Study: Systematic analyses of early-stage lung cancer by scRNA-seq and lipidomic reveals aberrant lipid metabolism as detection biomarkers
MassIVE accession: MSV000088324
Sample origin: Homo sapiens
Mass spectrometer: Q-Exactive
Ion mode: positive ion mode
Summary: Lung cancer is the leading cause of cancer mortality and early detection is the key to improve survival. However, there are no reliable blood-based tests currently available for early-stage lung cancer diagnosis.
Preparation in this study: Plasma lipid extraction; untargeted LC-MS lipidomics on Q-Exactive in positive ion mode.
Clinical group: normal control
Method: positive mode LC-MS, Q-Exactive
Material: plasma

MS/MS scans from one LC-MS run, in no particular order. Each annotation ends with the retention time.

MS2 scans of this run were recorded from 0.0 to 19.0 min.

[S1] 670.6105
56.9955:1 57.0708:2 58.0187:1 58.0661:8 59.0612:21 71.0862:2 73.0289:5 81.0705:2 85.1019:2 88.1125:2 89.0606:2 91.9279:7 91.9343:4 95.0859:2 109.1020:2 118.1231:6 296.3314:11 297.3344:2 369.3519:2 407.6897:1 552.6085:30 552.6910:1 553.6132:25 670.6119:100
Lipid Cer 42:2;O2 (C42H81NO3, [M+Na]+); chains and positions are not fixed. This ion alone may not settle the call. RT 14.7 min.
Peak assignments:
57.0708: C4H9+
58.0661: C3H8N+
71.0862: C5H11+
73.0289: C3H5O2+
81.0705: C6H9+
85.1019: C6H13+
88.1125: C5H14N+
95.0859: C7H11+
109.1020: C8H13+
118.1231: C6H16NO+
296.3314: C20H42N+
552.6085: C37H78NO+
670.6119: C42H81NNaO3+ (precursor)

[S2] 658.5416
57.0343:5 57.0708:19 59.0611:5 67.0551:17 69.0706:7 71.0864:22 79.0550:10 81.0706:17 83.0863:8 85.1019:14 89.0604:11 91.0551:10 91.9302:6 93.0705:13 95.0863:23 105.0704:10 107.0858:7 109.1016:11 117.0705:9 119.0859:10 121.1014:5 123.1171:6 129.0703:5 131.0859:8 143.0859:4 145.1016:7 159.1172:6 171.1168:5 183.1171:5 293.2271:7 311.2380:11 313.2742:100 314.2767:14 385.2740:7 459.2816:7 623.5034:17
Level 3: DG 16:0_22:6 | C41H68O5 | [M+NH4]+. RT 13.2 min.
Peak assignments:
57.0343: C3H5O+
57.0708: C4H9+
67.0551: C5H7+
69.0706: C5H9+
71.0864: C5H11+
79.0550: C6H7+
81.0706: C6H9+
83.0863: C6H11+
85.1019: C6H13+
91.0551: C7H7+
93.0705: C7H9+
95.0863: C7H11+
105.0704: C8H9+
107.0858: C8H11+
109.1016: C8H13+
117.0705: C9H9+
119.0859: C9H11+
121.1014: C9H13+
123.1171: C9H15+
129.0703: C10H9+
131.0859: C10H11+
143.0859: C11H11+
145.1016: C11H13+
159.1172: C12H15+
171.1168: C13H15+
183.1171: C14H15+
293.2271: C22H29+
311.2380: C22H31O+
313.2742: C19H37O3+
385.2740: C25H37O3+
623.5034: C41H67O4+

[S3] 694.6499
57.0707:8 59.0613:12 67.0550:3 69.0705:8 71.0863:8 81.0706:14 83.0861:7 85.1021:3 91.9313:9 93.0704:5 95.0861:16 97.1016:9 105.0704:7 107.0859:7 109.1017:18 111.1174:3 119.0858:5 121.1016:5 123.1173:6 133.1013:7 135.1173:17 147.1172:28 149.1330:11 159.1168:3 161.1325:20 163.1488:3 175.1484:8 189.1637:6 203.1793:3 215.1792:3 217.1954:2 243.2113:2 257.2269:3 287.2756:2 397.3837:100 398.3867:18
Ion C47H84NO2+, likely [M+NH4]+ of C47H80O2; structure open. Class: Steroids and steroid derivatives. RT 17.2 min.
Structure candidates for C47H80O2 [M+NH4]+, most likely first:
9% CCCCCCCCC=CCC=CCCCCC(=O)OC1CCC2(C)C(=CCC3C2CCC2(C)C(C(C)CCC(CC)C(C)C)CCC32)C1 (in silico)
4% CCCCCCCCCC=CC=CCCCCCC(=O)OC1CCC2(C)C(=CCC3C2CCC2(C)C(C(C)CCC(C)C(C)C)CCC32)C1
87% none of these
Peak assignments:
57.0707: C4H9+
69.0705: C5H9+
71.0863: C5H11+
81.0706: C6H9+
83.0861: C6H11+
93.0704: C7H9+
95.0861: C7H11+
97.1016: C7H13+
105.0704: C8H9+
107.0859: C8H11+
109.1017: C8H13+
119.0858: C9H11+
121.1016: C9H13+
123.1173: C9H15+
133.1013: C10H13+
135.1173: C10H15+
147.1172: C11H15+
149.1330: C11H17+
161.1325: C12H17+
175.1484: C13H19+
189.1637: C14H21+
397.3837: C29H49+

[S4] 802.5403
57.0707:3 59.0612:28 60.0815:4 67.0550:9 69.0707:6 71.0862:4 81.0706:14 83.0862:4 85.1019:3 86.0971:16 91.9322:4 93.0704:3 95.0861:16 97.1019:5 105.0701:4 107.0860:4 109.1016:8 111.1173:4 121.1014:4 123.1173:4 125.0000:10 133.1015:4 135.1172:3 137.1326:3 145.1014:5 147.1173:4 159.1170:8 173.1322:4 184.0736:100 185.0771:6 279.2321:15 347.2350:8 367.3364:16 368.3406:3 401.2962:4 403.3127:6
Fragments are those of a phosphatidylcholine. Mass fits PC 38:8, C46H76NO8P, as [M+H]+. Sum composition; the individual chains are not resolved. RT 15.2 min.
Peak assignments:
67.0550: C5H7+
69.0707: C5H9+
71.0862: C5H11+
81.0706: C6H9+
83.0862: C6H11+
86.0971: C5H12N+
95.0861: C7H11+
97.1019: C7H13+
109.1016: C8H13+
123.1173: C9H15+
125.0000: C2H6O4P+
133.1015: C10H13+
145.1014: C11H13+
147.1173: C11H15+
159.1170: C12H15+
279.2321: C18H31O2+
347.2350: C18H36O4P+
367.3364: C27H43+

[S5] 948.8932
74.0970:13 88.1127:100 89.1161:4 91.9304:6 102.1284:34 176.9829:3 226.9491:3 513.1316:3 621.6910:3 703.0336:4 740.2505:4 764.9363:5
Ion formula C60H118NO6+; adduct and structure open. RT 17.2 min.

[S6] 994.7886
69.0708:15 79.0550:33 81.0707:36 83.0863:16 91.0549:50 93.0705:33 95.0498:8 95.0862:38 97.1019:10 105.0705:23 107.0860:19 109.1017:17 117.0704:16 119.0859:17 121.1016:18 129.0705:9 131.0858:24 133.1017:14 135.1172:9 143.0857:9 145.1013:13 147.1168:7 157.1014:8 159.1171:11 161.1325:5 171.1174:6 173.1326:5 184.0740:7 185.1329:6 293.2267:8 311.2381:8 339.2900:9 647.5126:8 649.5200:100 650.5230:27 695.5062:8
[M+NH4]+ of TG 62:13, C65H100O6 (rule-based lipid annotation). RT 15.7 min.
Peak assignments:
69.0708: C5H9+
79.0550: C6H7+
81.0707: C6H9+
83.0863: C6H11+
91.0549: C7H7+
93.0705: C7H9+
95.0498: C6H7O+
95.0862: C7H11+
97.1019: C7H13+
105.0705: C8H9+
107.0860: C8H11+
109.1017: C8H13+
117.0704: C9H9+
119.0859: C9H11+
121.1016: C9H13+
129.0705: C10H9+
131.0858: C10H11+
133.1017: C10H13+
135.1172: C10H15+
143.0857: C11H11+
145.1013: C11H13+
147.1168: C11H15+
157.1014: C12H13+
159.1171: C12H15+
161.1325: C12H17+
171.1174: C13H15+
173.1326: C13H17+
185.1329: C14H17+
293.2267: C22H29+
311.2381: C22H31O+
339.2900: C21H39O3+
649.5200: C43H69O4+
695.5062: C47H67O4+

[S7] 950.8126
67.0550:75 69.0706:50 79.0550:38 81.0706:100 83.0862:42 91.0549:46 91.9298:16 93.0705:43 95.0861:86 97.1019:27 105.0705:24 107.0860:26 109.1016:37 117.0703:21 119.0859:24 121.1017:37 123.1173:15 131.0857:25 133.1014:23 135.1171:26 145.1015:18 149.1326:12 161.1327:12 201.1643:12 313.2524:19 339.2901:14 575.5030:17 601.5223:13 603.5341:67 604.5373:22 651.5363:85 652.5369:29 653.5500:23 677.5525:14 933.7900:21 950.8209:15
Ion formula C61H108NO6+; adduct and structure open. Class: Glycerolipids. RT 16.4 min.
Peak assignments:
67.0550: C5H7+
69.0706: C5H9+
79.0550: C6H7+
81.0706: C6H9+
83.0862: C6H11+
91.0549: C7H7+
93.0705: C7H9+
95.0861: C7H11+
97.1019: C7H13+
105.0705: C8H9+
107.0860: C8H11+
109.1016: C8H13+
117.0703: C9H9+
119.0859: C9H11+
121.1017: C9H13+
123.1173: C9H15+
131.0857: C10H11+
133.1014: C10H13+
135.1171: C10H15+
145.1015: C11H13+
149.1326: C11H17+
161.1327: C12H17+
201.1643: C15H21+
313.2524: C22H33O+
339.2901: C21H39O3+
575.5030: C37H67O4+
601.5223: C39H69O4+
603.5341: C39H71O4+
651.5363: C43H71O4+
653.5500: C43H73O4+
677.5525: C45H73O4+
933.7900: C61H105O6+
950.8209: C61H108NO6+ (precursor)

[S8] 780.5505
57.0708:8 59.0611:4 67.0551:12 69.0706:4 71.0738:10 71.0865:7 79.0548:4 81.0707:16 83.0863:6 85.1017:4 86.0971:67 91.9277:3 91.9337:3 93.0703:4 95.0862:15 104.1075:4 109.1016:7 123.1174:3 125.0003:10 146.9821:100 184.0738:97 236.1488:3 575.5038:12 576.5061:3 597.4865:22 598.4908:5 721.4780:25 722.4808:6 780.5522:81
Ion formula C42H80NNaO8P+; adduct and structure open. Class: Glycerophospholipids. This ion alone may not settle the call. RT 12.7 min.
Peak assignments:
57.0708: C4H9+
67.0551: C5H7+
69.0706: C5H9+
71.0865: C5H11+
79.0548: C6H7+
81.0707: C6H9+
83.0863: C6H11+
86.0971: C5H12N+
95.0862: C7H11+
104.1075: C5H14NO+
109.1016: C8H13+
146.9821: C2H5NaO4P+
721.4780: C39H71NaO8P+
780.5522: C42H80NNaO8P+ (precursor)

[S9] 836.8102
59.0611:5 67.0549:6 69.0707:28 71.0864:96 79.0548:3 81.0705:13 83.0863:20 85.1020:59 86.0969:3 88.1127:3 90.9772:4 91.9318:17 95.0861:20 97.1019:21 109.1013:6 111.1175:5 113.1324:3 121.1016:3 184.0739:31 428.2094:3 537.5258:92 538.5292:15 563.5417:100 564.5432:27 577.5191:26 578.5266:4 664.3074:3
C53H102O5, [M+NH4]+: TG O-50:1 or an isomer (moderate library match). Sum composition; the individual chains are not resolved. Belongs to ether triacylglycerol. RT 17.3 min.
Peak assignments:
71.0864: C5H11+
81.0705: C6H9+
83.0863: C6H11+
85.1020: C6H13+
95.0861: C7H11+
97.1019: C7H13+
109.1013: C8H13+
111.1175: C8H15+
113.1324: C8H17+
537.5258: C35H69O3+
563.5417: C37H71O3+

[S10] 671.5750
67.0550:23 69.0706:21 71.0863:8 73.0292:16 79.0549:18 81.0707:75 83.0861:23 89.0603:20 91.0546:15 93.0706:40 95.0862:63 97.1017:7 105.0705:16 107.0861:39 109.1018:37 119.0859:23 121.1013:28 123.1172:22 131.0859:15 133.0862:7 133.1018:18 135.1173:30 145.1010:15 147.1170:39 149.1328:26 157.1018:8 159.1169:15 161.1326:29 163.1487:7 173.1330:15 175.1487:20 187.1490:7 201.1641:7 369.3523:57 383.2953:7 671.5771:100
Ion formula C47H75O2+; adduct and structure open. This ion alone may not settle the call. RT 16.5 min.
Peak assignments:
67.0550: C5H7+
69.0706: C5H9+
71.0863: C5H11+
73.0292: C3H5O2+
79.0549: C6H7+
81.0707: C6H9+
83.0861: C6H11+
91.0546: C7H7+
93.0706: C7H9+
95.0862: C7H11+
97.1017: C7H13+
105.0705: C8H9+
107.0861: C8H11+
109.1018: C8H13+
119.0859: C9H11+
121.1013: C9H13+
123.1172: C9H15+
131.0859: C10H11+
133.1018: C10H13+
135.1173: C10H15+
145.1010: C11H13+
147.1170: C11H15+
149.1328: C11H17+
157.1018: C12H13+
159.1169: C12H15+
161.1326: C12H17+
163.1487: C12H19+
173.1330: C13H17+
175.1487: C13H19+
187.1490: C14H19+
201.1641: C15H21+
369.3523: C27H45+
383.2953: C26H39O2+
671.5771: C47H75O2+ (precursor)

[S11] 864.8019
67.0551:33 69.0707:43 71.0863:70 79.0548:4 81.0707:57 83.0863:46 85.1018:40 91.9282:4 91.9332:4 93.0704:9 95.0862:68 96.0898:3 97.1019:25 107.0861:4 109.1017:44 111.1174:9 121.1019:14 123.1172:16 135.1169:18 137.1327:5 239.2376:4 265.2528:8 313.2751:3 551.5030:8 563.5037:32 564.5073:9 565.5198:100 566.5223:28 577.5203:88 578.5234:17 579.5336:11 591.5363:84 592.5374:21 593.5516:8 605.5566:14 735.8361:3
Ion formula C54H106NO6+; adduct and structure open. Class: Glycerolipids. RT 17.0 min.
Peak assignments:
67.0551: C5H7+
69.0707: C5H9+
71.0863: C5H11+
81.0707: C6H9+
83.0863: C6H11+
85.1018: C6H13+
93.0704: C7H9+
95.0862: C7H11+
97.1019: C7H13+
107.0861: C8H11+
109.1017: C8H13+
111.1174: C8H15+
121.1019: C9H13+
123.1172: C9H15+
135.1169: C10H15+
137.1327: C10H17+
239.2376: C16H31O+
265.2528: C18H33O+
551.5030: C35H67O4+
563.5037: C36H67O4+
565.5198: C36H69O4+
577.5203: C37H69O4+
579.5336: C37H71O4+
591.5363: C38H71O4+
593.5516: C38H73O4+
605.5566: C39H73O4+

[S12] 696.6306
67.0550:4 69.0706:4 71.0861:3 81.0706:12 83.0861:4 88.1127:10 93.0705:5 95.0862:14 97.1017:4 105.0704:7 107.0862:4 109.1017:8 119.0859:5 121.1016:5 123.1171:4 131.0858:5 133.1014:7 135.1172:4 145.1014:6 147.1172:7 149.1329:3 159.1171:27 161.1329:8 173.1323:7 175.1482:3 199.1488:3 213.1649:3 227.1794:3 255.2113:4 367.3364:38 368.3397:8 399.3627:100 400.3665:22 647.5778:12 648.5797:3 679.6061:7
Ion C46H82NO3+, likely [M+NH4]+ of C46H78O3; structure open. Class: Steroids and steroid derivatives. RT 16.7 min.
Peak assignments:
69.0706: C5H9+
81.0706: C6H9+
83.0861: C6H11+
93.0705: C7H9+
95.0862: C7H11+
105.0704: C8H9+
107.0862: C8H11+
109.1017: C8H13+
119.0859: C9H11+
121.1016: C9H13+
131.0858: C10H11+
133.1014: C10H13+
145.1014: C11H13+
147.1172: C11H15+
159.1171: C12H15+
161.1329: C12H17+
173.1323: C13H17+
367.3364: C27H43+
399.3627: C28H47O+
647.5778: C45H75O2+
679.6061: C46H79O3+

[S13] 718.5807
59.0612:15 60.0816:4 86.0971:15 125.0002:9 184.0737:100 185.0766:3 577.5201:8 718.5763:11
Ion C40H81NO7P+, likely [M+H]+ of C40H80NO7P; structure open. Class: Glycerophospholipids. RT 13.2 min.
Peak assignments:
86.0971: C5H12N+
125.0002: C2H6O4P+
577.5201: C37H69O4+
718.5763: C40H81NO7P+ (precursor)

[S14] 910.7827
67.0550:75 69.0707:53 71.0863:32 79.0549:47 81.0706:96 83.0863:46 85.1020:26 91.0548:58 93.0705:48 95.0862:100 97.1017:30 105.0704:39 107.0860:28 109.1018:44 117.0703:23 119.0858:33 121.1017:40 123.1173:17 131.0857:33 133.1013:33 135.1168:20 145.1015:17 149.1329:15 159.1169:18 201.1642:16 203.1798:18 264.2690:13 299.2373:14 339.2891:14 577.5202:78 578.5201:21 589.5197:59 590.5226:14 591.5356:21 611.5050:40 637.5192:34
Ion formula C58H104NO6+; adduct and structure open. Class: Glycerolipids. RT 16.3 min.
Peak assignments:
67.0550: C5H7+
69.0707: C5H9+
71.0863: C5H11+
79.0549: C6H7+
81.0706: C6H9+
83.0863: C6H11+
85.1020: C6H13+
91.0548: C7H7+
93.0705: C7H9+
95.0862: C7H11+
97.1017: C7H13+
105.0704: C8H9+
107.0860: C8H11+
109.1018: C8H13+
117.0703: C9H9+
119.0858: C9H11+
121.1017: C9H13+
123.1173: C9H15+
131.0857: C10H11+
133.1013: C10H13+
135.1168: C10H15+
145.1015: C11H13+
149.1329: C11H17+
159.1169: C12H15+
201.1642: C15H21+
203.1798: C15H23+
264.2690: C18H34N+
299.2373: C21H31O+
339.2891: C21H39O3+
577.5202: C37H69O4+
578.5201: C36H68NO4+
589.5197: C38H69O4+
591.5356: C38H71O4+
611.5050: C40H67O4+
637.5192: C42H69O4+

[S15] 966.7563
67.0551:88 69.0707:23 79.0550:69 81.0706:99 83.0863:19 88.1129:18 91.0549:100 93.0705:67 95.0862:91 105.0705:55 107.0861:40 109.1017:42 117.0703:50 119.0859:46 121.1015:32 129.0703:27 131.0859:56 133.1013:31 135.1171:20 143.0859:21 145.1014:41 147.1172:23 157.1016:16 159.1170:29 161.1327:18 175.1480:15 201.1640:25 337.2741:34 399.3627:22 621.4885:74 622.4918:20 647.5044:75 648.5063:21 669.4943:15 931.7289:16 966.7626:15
Ion formula C63H100NO6+; adduct and structure open. Class: Glycerolipids. RT 15.2 min.
Peak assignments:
67.0551: C5H7+
69.0707: C5H9+
79.0550: C6H7+
81.0706: C6H9+
83.0863: C6H11+
91.0549: C7H7+
93.0705: C7H9+
95.0862: C7H11+
105.0705: C8H9+
107.0861: C8H11+
109.1017: C8H13+
117.0703: C9H9+
119.0859: C9H11+
121.1015: C9H13+
129.0703: C10H9+
131.0859: C10H11+
133.1013: C10H13+
135.1171: C10H15+
143.0859: C11H11+
145.1014: C11H13+
147.1172: C11H15+
157.1016: C12H13+
159.1170: C12H15+
161.1327: C12H17+
175.1480: C13H19+
201.1640: C15H21+
337.2741: C21H37O3+
399.3627: C28H47O+
621.4885: C41H65O4+
647.5044: C43H67O4+
669.4943: C45H65O4+
931.7289: C63H95O5+
966.7626: C63H100NO6+ (precursor)

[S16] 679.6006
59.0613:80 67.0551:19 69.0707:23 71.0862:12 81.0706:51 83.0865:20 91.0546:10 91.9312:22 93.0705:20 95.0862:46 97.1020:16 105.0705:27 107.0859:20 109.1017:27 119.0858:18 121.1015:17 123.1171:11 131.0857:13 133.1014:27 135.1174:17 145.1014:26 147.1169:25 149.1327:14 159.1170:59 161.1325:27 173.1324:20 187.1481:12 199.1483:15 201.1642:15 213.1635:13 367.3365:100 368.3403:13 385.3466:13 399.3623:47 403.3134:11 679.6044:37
Ion formula C46H79O3+; adduct and structure open. This ion alone may not settle the call. RT 16.7 min.
Peak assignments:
67.0551: C5H7+
69.0707: C5H9+
71.0862: C5H11+
81.0706: C6H9+
83.0865: C6H11+
91.0546: C7H7+
93.0705: C7H9+
95.0862: C7H11+
97.1020: C7H13+
105.0705: C8H9+
107.0859: C8H11+
109.1017: C8H13+
119.0858: C9H11+
121.1015: C9H13+
123.1171: C9H15+
131.0857: C10H11+
133.1014: C10H13+
135.1174: C10H15+
145.1014: C11H13+
147.1169: C11H15+
149.1327: C11H17+
159.1170: C12H15+
161.1325: C12H17+
173.1324: C13H17+
187.1481: C14H19+
199.1483: C15H19+
201.1642: C15H21+
213.1635: C16H21+
367.3365: C27H43+
385.3466: C27H45O+
399.3623: C28H47O+
679.6044: C46H79O3+ (precursor)

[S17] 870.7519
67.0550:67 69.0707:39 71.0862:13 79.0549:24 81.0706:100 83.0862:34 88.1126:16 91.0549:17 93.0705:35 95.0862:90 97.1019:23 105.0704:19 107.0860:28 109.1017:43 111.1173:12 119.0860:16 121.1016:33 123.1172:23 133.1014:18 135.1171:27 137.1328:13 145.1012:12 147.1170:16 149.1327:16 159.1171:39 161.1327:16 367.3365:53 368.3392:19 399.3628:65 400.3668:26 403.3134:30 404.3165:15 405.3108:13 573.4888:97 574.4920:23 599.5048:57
Ion formula C55H100NO6+; adduct and structure open. Class: Glycerolipids. RT 15.9 min.
Peak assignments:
67.0550: C5H7+
69.0707: C5H9+
71.0862: C5H11+
79.0549: C6H7+
81.0706: C6H9+
83.0862: C6H11+
91.0549: C7H7+
93.0705: C7H9+
95.0862: C7H11+
97.1019: C7H13+
105.0704: C8H9+
107.0860: C8H11+
109.1017: C8H13+
111.1173: C8H15+
119.0860: C9H11+
121.1016: C9H13+
123.1172: C9H15+
133.1014: C10H13+
135.1171: C10H15+
137.1328: C10H17+
145.1012: C11H13+
147.1170: C11H15+
149.1327: C11H17+
159.1171: C12H15+
161.1327: C12H17+
367.3365: C27H43+
399.3628: C28H47O+
573.4888: C37H65O4+
599.5048: C39H67O4+
